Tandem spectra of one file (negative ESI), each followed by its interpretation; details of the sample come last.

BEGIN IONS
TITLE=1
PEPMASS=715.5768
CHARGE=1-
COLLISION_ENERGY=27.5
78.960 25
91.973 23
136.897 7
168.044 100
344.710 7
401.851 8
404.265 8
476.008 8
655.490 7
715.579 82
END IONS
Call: Ion formula C40H80N2O6P-; adduct and structure open. This ion alone may not settle the call. Estimated probability 0.95. RT = 629 s.
Assigned peaks: 78.960 O3P-; 168.044 C4H11NO4P-; 715.579 C40H80N2O6P- (precursor)

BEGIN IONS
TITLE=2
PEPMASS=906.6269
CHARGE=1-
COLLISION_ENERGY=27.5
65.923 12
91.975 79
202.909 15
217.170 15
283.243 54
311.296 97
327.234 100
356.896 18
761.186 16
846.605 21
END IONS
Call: Level 3: PC 20:0_22:6 | C50H88NO8P | [M+HCOO]-. RT = 757 s.
Assigned peaks: 283.243 C21H31-; 311.296 C20H39O2-; 846.605 C49H85NO8P-

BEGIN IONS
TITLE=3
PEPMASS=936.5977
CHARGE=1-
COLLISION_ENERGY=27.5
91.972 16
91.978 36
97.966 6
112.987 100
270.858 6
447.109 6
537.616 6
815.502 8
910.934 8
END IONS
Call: Ion formula C49H88NNaO12P-; adduct and structure open. This ion alone may not settle the call. Estimated probability 0.92. RT = 724 s.
Assigned peaks: 112.987 C2H2NaO4-; 815.502 C41H77NaO12P-

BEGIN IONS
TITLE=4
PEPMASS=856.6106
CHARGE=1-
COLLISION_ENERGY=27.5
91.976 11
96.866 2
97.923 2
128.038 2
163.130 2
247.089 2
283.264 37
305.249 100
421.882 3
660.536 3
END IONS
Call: Ion formula C47H87NO10P-; adduct and structure open. Likely class: Glycerophospholipids. Estimated probability 0.99. RT = 759 s.
Assigned peaks: 283.264 C18H35O2-; 305.249 C20H33O2-

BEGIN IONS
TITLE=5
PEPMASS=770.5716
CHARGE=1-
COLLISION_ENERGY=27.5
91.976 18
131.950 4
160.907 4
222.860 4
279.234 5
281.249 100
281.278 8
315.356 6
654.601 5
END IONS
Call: C43H81NO8P-; most likely C43H82NO8P as [M-H]-. No structure assigned. Likely class: Glycerophospholipids. Estimated probability 0.94. RT = 633 s.
Candidates for C43H82NO8P [M-H]-, with the chance of each: PE-NMe2(18:1(11Z)/18:1(9Z)), CCCCCCC=CCCCCCCCCCC(=O)OCC(COP(=O)(O)OCCN(C)C)OC(=O)CCCCCCCC=CCCCCCCCC: 0.14; something else: 0.86
Assigned peaks: 279.234 C18H31O2-; 281.249 C18H33O2-; 654.601 C40H81NO3P-

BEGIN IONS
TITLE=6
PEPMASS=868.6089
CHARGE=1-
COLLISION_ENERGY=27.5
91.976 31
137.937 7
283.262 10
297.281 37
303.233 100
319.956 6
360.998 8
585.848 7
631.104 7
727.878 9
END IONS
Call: C48H87NO10P-; most likely C47H86NO8P as [M+HCOO]-. No structure assigned. Likely class: Glycerophospholipids. Estimated probability 0.94. RT = 692 s.
Assigned peaks: 297.281 C19H37O2-; 303.233 C20H31O2-

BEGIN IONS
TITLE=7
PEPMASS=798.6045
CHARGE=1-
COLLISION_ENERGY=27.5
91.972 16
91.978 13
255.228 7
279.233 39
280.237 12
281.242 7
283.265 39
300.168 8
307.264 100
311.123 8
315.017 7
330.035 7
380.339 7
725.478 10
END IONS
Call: C45H85NO8P-; most likely C45H86NO8P as [M-H]-. No structure assigned. Likely class: Glycerophospholipids. Estimated probability 0.95. RT = 792 s.
Candidates for C45H86NO8P [M-H]-, with the chance of each: CCCCCC=CCC=CCCCCCCCCCC(=O)OCC(COP(=O)(O)OCCN(C)C)OC(=O)CCCCCCCCCCCCCCCCC: 0.26; CCCCCC=CCC=CCCCCCCCCCC(=O)OC(COC(=O)CCCCCCCCCCCCCCCCC)COP(=O)(O)OCCN(C)C: 0.20; something else: 0.54
Assigned peaks: 279.233 C18H31O2-; 283.265 C18H35O2-; 307.264 C20H35O2-

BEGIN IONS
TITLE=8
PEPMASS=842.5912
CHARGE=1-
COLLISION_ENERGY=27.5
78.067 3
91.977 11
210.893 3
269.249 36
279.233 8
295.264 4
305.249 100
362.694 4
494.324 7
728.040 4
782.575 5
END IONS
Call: Fragments are those of a phosphatidylcholine. Mass fits PC 17:0_20:3, C45H84NO8P, as [M+HCOO]-. RT = 636 s.
Assigned peaks: 269.249 C17H33O2-; 279.233 C18H31O2-; 295.264 C19H35O2-; 305.249 C20H33O2-; 494.324 C24H49NO7P-; 782.575 C44H81NO8P-

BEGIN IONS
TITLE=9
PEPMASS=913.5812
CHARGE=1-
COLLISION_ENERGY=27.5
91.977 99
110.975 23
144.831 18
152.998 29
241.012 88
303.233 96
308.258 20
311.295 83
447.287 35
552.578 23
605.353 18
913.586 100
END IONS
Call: Lipid: PI 20:0_20:4 (C49H87O13P, [M-H]-). RT = 705 s.
Assigned peaks: 152.998 C3H6O5P-; 241.012 C6H10O8P-; 303.233 C20H31O2-; 311.295 C20H39O2-; 913.586 C49H86O13P- (precursor)

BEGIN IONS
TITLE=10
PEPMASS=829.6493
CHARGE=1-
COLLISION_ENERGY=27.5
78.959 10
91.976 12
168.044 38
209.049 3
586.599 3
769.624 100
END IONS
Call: Lipid SM 40:2;O2 (C45H89N2O6P, [M+HCOO]-); chains and positions are not fixed. Estimated probability 0.90. RT = 811 s.
Assigned peaks: 78.959 O3P-; 168.044 C4H11NO4P-; 769.624 C44H86N2O6P-

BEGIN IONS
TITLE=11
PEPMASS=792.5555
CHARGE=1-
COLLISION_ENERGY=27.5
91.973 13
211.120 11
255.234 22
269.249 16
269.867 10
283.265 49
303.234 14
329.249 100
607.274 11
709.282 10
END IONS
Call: C45H79NO8P-; most likely C45H80NO8P as [M-H]-. No structure assigned. Likely class: Glycerophospholipids. Estimated probability 0.91. RT = 686 s.
Assigned peaks: 255.234 C16H31O2-; 269.249 C17H33O2-; 283.265 C18H35O2-; 303.234 C20H31O2-; 329.249 C22H33O2-

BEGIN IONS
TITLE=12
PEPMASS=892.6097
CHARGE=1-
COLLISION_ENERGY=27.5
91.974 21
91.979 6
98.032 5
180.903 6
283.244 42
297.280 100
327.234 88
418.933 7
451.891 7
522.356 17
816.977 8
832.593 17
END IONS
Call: Fragments are those of a phosphatidylcholine. Mass fits PC 19:0_22:6, C49H86NO8P, as [M+HCOO]-. RT = 692 s.
Assigned peaks: 283.244 C21H31-; 297.280 C19H37O2-; 522.356 C26H53NO7P-; 832.593 C48H83NO8P-

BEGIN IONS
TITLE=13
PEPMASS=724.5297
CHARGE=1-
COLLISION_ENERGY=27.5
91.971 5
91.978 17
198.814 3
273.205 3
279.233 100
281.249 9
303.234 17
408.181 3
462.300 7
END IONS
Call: C41H75NO7P-; most likely C41H76NO7P as [M-H]-. No structure assigned. Likely class: Glycerophospholipids. Estimated probability 0.95. RT = 640 s.
Assigned peaks: 279.233 C18H31O2-; 281.249 C18H33O2-; 303.234 C20H31O2-; 462.300 C23H45NO6P-

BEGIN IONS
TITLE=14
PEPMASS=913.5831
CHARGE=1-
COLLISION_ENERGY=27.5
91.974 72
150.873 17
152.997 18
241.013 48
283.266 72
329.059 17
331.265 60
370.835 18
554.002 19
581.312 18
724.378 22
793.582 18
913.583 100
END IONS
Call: phosphatidylinositol; PI 18:0_22:4; C49H87O13P; [M-H]-. RT = 661 s.
Assigned peaks: 152.997 C3H6O5P-; 283.266 C18H35O2-; 329.059 C17H14O5P-; 331.265 C22H35O2-; 581.312 C27H50O11P-; 913.583 C49H86O13P- (precursor)

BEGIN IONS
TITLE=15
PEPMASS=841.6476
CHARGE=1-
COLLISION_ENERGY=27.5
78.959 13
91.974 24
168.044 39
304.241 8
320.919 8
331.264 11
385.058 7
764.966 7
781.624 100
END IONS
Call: Ion formula C47H90N2O8P-; adduct and structure open. Likely class: Sphingolipids. Estimated probability 0.90. RT = 712 s.
Assigned peaks: 78.959 O3P-; 168.044 C4H11NO4P-; 331.264 C22H35O2-; 781.624 C45H86N2O6P-

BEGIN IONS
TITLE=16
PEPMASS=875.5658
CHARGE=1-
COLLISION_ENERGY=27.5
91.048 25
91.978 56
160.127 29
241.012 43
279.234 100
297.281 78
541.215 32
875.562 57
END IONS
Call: Level 3: PI 18:2_19:0 | C46H85O13P | [M-H]-. RT = 658 s.
Assigned peaks: 160.127 C12H16-•; 241.012 C6H10O8P-; 279.234 C18H31O2-; 297.281 C19H37O2-; 875.562 C46H84O13P- (precursor)

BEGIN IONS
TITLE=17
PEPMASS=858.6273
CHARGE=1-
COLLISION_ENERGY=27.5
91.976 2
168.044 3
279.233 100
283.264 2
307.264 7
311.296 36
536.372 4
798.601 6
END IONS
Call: [M+HCOO]- of PC 18:2_20:0, C46H88NO8P (rule-based lipid annotation). RT = 824 s.
Assigned peaks: 279.233 C18H31O2-; 307.264 C20H35O2-; 311.296 C20H39O2-; 798.601 C45H85NO8P-

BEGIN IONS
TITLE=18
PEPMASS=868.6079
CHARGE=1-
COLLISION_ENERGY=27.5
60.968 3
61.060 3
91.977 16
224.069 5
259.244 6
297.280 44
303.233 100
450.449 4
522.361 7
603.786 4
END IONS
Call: C48H87NO10P-; most likely C47H86NO8P as [M+HCOO]-. No structure assigned. Likely class: Glycerophospholipids. Estimated probability 0.97. RT = 715 s.
Assigned peaks: 224.069 C7H15NO5P-; 259.244 C19H31-; 297.280 C19H37O2-; 303.233 C20H31O2-; 522.361 C26H53NO7P-

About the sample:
Organism or sample type: Mus musculus
Acquired on: Thermo Q Exactive Orbitrap
Treatment: dimethyl fumarate
Medium: control diet
Material: blood plasma
Sample: chromatography: Reversed phase; Thermo Acclaim C30 (150 x 2.1mm,3um); diet: ctrl; sample source: Plasma
Title: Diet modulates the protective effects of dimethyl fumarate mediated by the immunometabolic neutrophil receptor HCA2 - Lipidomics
